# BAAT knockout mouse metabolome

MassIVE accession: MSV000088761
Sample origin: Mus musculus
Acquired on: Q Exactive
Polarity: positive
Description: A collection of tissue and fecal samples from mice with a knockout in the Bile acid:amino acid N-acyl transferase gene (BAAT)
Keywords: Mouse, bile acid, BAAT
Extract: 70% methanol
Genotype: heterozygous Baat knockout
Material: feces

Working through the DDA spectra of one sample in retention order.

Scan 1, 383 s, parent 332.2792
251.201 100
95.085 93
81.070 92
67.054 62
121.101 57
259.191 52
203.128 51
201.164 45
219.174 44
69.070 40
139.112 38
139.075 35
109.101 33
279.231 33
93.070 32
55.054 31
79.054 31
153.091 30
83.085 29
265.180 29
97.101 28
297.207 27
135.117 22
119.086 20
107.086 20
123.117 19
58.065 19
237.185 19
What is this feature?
Best ion formula, uncertain: C18H38NO4+.
Peak assignments: 55.054 = C4H7+; 67.054 = C5H7+; 69.070 = C5H9+; 79.054 = C6H7+; 81.070 = C6H9+; 83.085 = C6H11+; 93.070 = C7H9+; 95.085 = C7H11+; 97.101 = C7H13+; 107.086 = C8H11+; 109.101 = C8H13+; 119.086 = C9H11+; 121.101 = C9H13+; 123.117 = C9H15+; 135.117 = C10H15+; 139.075 = C8H11O2+; 139.112 = C9H15O+; 153.091 = C9H13O2+; 201.164 = C15H21+; 203.128 = C10H19O4+; 219.174 = C15H23O+; 237.185 = C15H25O2+ (loss of C3H13NO2); 251.201 = C16H27O2+ (loss of C2H11NO2); 259.191 = C14H27O4+ (loss of C4H11N); 279.231 = C18H31O2+ (loss of 2 H2O + NH3)

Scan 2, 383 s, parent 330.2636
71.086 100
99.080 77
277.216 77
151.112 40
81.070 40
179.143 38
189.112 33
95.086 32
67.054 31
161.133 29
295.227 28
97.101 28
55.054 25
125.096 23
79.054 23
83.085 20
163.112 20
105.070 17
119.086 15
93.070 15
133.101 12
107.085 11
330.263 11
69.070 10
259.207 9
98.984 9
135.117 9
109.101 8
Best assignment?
Ion formula C18H36NO4+; adduct and structure open.
Peak assignments: 55.054 = C4H7+; 67.054 = C5H7+; 69.070 = C5H9+; 71.086 = C5H11+; 79.054 = C6H7+; 81.070 = C6H9+; 83.085 = C6H11+; 93.070 = C7H9+; 95.086 = C7H11+; 97.101 = C7H13+; 99.080 = C6H11O+; 105.070 = C8H9+; 107.085 = C8H11+; 109.101 = C8H13+; 119.086 = C9H11+; 125.096 = C8H13O+; 133.101 = C10H13+; 135.117 = C10H15+; 151.112 = C10H15O+; 161.133 = C12H17+; 163.112 = C11H15O+; 179.143 = C12H19O+; 189.112 = C9H17O4+; 277.216 = C18H29O2+ (loss of 2 H2O + NH3); 295.227 = C18H31O3+ (loss of H2O + NH3); 330.263 = C18H36NO4+ (precursor)

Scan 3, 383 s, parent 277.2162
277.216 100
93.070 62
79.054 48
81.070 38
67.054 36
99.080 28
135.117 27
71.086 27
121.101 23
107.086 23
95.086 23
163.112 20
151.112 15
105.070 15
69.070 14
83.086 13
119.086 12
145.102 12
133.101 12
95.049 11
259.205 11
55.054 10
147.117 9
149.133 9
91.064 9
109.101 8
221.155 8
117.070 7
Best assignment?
Ion formula C18H29O2+; adduct and structure open.
Peak assignments: 55.054 = C4H7+; 67.054 = C5H7+; 69.070 = C5H9+; 71.086 = C5H11+; 79.054 = C6H7+; 81.070 = C6H9+; 83.086 = C6H11+; 93.070 = C7H9+; 95.049 = C6H7O+; 95.086 = C7H11+; 99.080 = C6H11O+; 105.070 = C8H9+; 107.086 = C8H11+; 109.101 = C8H13+; 117.070 = C9H9+; 119.086 = C9H11+; 121.101 = C9H13+; 133.101 = C10H13+; 135.117 = C10H15+; 145.102 = C11H13+; 147.117 = C11H15+; 149.133 = C11H17+; 151.112 = C10H15O+; 163.112 = C11H15O+; 259.205 = C18H27O+ (loss of H2O); 277.216 = C18H29O2+ (precursor)

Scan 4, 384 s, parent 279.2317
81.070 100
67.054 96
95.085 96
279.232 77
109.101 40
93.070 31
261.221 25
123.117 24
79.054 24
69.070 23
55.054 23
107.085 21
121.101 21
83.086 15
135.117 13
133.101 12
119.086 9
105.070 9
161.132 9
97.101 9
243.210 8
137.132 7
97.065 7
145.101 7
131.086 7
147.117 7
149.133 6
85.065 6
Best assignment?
Ion formula C18H31O2+; adduct and structure open.
Peak assignments: 55.054 = C4H7+; 67.054 = C5H7+; 69.070 = C5H9+; 79.054 = C6H7+; 81.070 = C6H9+; 83.086 = C6H11+; 85.065 = C5H9O+; 93.070 = C7H9+; 95.085 = C7H11+; 97.065 = C6H9O+; 97.101 = C7H13+; 105.070 = C8H9+; 107.085 = C8H11+; 109.101 = C8H13+; 119.086 = C9H11+; 121.101 = C9H13+; 123.117 = C9H15+; 131.086 = C10H11+; 133.101 = C10H13+; 135.117 = C10H15+; 137.132 = C10H17+; 145.101 = C11H13+; 147.117 = C11H15+; 149.133 = C11H17+; 161.132 = C12H17+; 243.210 = C18H27+ (loss of 2 H2O); 261.221 = C18H29O+ (loss of H2O); 279.232 = C18H31O2+ (precursor)

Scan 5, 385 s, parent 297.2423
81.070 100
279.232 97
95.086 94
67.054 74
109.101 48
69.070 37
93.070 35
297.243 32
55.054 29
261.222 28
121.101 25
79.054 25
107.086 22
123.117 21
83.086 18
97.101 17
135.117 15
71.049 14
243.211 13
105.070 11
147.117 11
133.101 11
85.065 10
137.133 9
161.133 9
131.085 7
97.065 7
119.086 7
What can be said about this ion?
Ion formula C18H33O3+; adduct and structure open.
Peak assignments: 55.054 = C4H7+; 67.054 = C5H7+; 69.070 = C5H9+; 71.049 = C4H7O+; 79.054 = C6H7+; 81.070 = C6H9+; 83.086 = C6H11+; 85.065 = C5H9O+; 93.070 = C7H9+; 95.086 = C7H11+; 97.065 = C6H9O+; 97.101 = C7H13+; 105.070 = C8H9+; 107.086 = C8H11+; 109.101 = C8H13+; 119.086 = C9H11+; 121.101 = C9H13+; 123.117 = C9H15+; 131.085 = C10H11+; 133.101 = C10H13+; 135.117 = C10H15+; 137.133 = C10H17+; 147.117 = C11H15+; 161.133 = C12H17+; 243.211 = C18H27+ (loss of 3 H2O); 261.222 = C18H29O+ (loss of 2 H2O); 279.232 = C18H31O2+ (loss of H2O); 297.243 = C18H33O3+ (precursor)

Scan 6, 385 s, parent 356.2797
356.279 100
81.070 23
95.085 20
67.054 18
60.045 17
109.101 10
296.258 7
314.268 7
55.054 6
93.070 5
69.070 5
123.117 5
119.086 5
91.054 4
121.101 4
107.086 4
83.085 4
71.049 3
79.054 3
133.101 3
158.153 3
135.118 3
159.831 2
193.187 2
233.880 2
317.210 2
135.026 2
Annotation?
Ion formula C20H38NO4+; adduct and structure open.
Peak assignments: 55.054 = C4H7+; 60.045 = C2H6NO+; 67.054 = C5H7+; 69.070 = C5H9+; 71.049 = C4H7O+; 79.054 = C6H7+; 81.070 = C6H9+; 83.085 = C6H11+; 91.054 = C7H7+; 93.070 = C7H9+; 95.085 = C7H11+; 107.086 = C8H11+; 109.101 = C8H13+; 119.086 = C9H11+; 121.101 = C9H13+; 123.117 = C9H15+; 133.101 = C10H13+; 135.118 = C10H15+; 158.153 = C9H20NO+; 296.258 = C18H34NO2+ (loss of C2H4O2); 314.268 = C18H36NO3+ (loss of C2H2O); 356.279 = C20H38NO4+ (precursor)

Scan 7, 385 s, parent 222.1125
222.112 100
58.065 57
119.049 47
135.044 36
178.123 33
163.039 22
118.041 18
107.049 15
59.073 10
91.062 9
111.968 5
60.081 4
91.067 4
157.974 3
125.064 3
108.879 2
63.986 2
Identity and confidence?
Ion formula C12H16NO3+; adduct and structure open.
Peak assignments: 58.065 = C3H8N+; 60.081 = C3H10N+; 107.049 = C7H7O+; 118.041 = C8H6O+•; 119.049 = C8H7O+; 135.044 = C8H7O2+ (loss of C4H9NO); 163.039 = C9H7O3+ (loss of C3H9N); 178.123 = C11H16NO+ (loss of CO2); 222.112 = C12H16NO3+ (precursor)

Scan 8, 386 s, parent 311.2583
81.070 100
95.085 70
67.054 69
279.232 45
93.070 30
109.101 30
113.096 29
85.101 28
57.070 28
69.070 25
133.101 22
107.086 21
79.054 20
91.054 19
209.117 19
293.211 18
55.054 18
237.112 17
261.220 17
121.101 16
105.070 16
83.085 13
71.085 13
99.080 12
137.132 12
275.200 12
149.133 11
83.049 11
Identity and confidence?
Ion formula C19H35O3+; adduct and structure open.
Peak assignments: 55.054 = C4H7+; 57.070 = C4H9+; 67.054 = C5H7+; 69.070 = C5H9+; 71.085 = C5H11+; 79.054 = C6H7+; 81.070 = C6H9+; 83.049 = C5H7O+; 83.085 = C6H11+; 85.101 = C6H13+; 91.054 = C7H7+; 93.070 = C7H9+; 95.085 = C7H11+; 99.080 = C6H11O+; 105.070 = C8H9+; 107.086 = C8H11+; 109.101 = C8H13+; 113.096 = C7H13O+; 121.101 = C9H13+; 133.101 = C10H13+; 137.132 = C10H17+; 149.133 = C11H17+; 261.220 = C18H29O+ (loss of CH6O2); 279.232 = C18H31O2+ (loss of CH4O)

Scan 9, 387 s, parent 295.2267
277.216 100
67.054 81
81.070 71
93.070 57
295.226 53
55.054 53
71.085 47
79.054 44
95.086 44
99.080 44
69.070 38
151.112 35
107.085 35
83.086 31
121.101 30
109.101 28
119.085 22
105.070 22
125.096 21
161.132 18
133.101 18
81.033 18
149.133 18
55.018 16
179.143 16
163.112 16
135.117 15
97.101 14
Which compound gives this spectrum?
Ion formula C18H31O3+; adduct and structure open.
Peak assignments: 55.018 = C3H3O+; 55.054 = C4H7+; 67.054 = C5H7+; 69.070 = C5H9+; 71.085 = C5H11+; 79.054 = C6H7+; 81.033 = C5H5O+; 81.070 = C6H9+; 83.086 = C6H11+; 93.070 = C7H9+; 95.086 = C7H11+; 97.101 = C7H13+; 99.080 = C6H11O+; 105.070 = C8H9+; 107.085 = C8H11+; 109.101 = C8H13+; 119.085 = C9H11+; 121.101 = C9H13+; 125.096 = C8H13O+; 133.101 = C10H13+; 135.117 = C10H15+; 149.133 = C11H17+; 151.112 = C10H15O+; 161.132 = C12H17+; 163.112 = C11H15O+; 179.143 = C12H19O+; 277.216 = C18H29O2+ (loss of H2O); 295.226 = C18H31O3+ (precursor)

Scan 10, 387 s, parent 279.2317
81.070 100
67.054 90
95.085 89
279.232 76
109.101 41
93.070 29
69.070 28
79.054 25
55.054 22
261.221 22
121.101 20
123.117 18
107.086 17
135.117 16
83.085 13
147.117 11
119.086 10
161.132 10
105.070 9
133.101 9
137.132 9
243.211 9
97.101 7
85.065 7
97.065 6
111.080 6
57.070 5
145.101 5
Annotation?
Ion formula C18H31O2+; adduct and structure open. Class: Fatty Acyls.
Peak assignments: 55.054 = C4H7+; 57.070 = C4H9+; 67.054 = C5H7+; 69.070 = C5H9+; 79.054 = C6H7+; 81.070 = C6H9+; 83.085 = C6H11+; 85.065 = C5H9O+; 93.070 = C7H9+; 95.085 = C7H11+; 97.065 = C6H9O+; 97.101 = C7H13+; 105.070 = C8H9+; 107.086 = C8H11+; 109.101 = C8H13+; 111.080 = C7H11O+; 119.086 = C9H11+; 121.101 = C9H13+; 123.117 = C9H15+; 133.101 = C10H13+; 135.117 = C10H15+; 137.132 = C10H17+; 145.101 = C11H13+; 147.117 = C11H15+; 161.132 = C12H17+; 243.211 = C18H27+ (loss of 2 H2O); 261.221 = C18H29O+ (loss of H2O); 279.232 = C18H31O2+ (precursor)

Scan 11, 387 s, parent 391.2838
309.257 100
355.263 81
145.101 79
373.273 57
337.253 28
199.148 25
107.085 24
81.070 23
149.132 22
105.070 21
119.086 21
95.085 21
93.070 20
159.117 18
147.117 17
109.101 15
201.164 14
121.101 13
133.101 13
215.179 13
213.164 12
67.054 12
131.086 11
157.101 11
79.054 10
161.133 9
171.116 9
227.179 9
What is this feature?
Level 2: 12-Ketolithocholic acid | C24H38O4 | [M+H]+ | CC(CCC(=O)O)C1CCC2C3CCC4CC(O)CCC4(C)C3CC(=O)C12C. Belongs to Lipids and lipid-like molecules / Steroids and steroid derivatives.
Peak assignments: 79.054 = C6H7+; 81.070 = C6H9+; 93.070 = C7H9+; 95.085 = C7H11+; 105.070 = C8H9+; 107.085 = C8H11+; 109.101 = C8H13+; 119.086 = C9H11+; 121.101 = C9H13+; 131.086 = C10H11+; 133.101 = C10H13+; 145.101 = C11H13+; 147.117 = C11H15+; 149.132 = C11H17+; 157.101 = C12H13+; 159.117 = C12H15+; 161.133 = C12H17+; 171.116 = C13H15+; 199.148 = C15H19+; 201.164 = C15H21+; 213.164 = C16H21+; 215.179 = C16H23+; 227.179 = C17H23+; 309.257 = C23H33+ (loss of CH6O4); 337.253 = C24H33O+ (loss of 3 H2O); 355.263 = C24H35O2+ (loss of 2 H2O); 373.273 = C24H37O3+ (loss of H2O)

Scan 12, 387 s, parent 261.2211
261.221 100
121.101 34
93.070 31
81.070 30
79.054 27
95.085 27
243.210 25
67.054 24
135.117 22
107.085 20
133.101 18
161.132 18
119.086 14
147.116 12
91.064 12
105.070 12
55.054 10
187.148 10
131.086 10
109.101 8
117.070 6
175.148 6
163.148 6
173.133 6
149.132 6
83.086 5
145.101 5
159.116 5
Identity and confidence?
Ion formula C18H29O+; adduct and structure open.
Peak assignments: 55.054 = C4H7+; 67.054 = C5H7+; 79.054 = C6H7+; 81.070 = C6H9+; 83.086 = C6H11+; 93.070 = C7H9+; 95.085 = C7H11+; 105.070 = C8H9+; 107.085 = C8H11+; 109.101 = C8H13+; 117.070 = C9H9+; 119.086 = C9H11+; 121.101 = C9H13+; 131.086 = C10H11+; 133.101 = C10H13+; 135.117 = C10H15+; 145.101 = C11H13+; 147.116 = C11H15+; 149.132 = C11H17+; 159.116 = C12H15+; 161.132 = C12H17+; 163.148 = C12H19+ (loss of C6H10O); 173.133 = C13H17+ (loss of C5H12O); 175.148 = C13H19+ (loss of C5H10O); 187.148 = C14H19+ (loss of C4H10O); 243.210 = C18H27+ (loss of H2O); 261.221 = C18H29O+ (precursor)
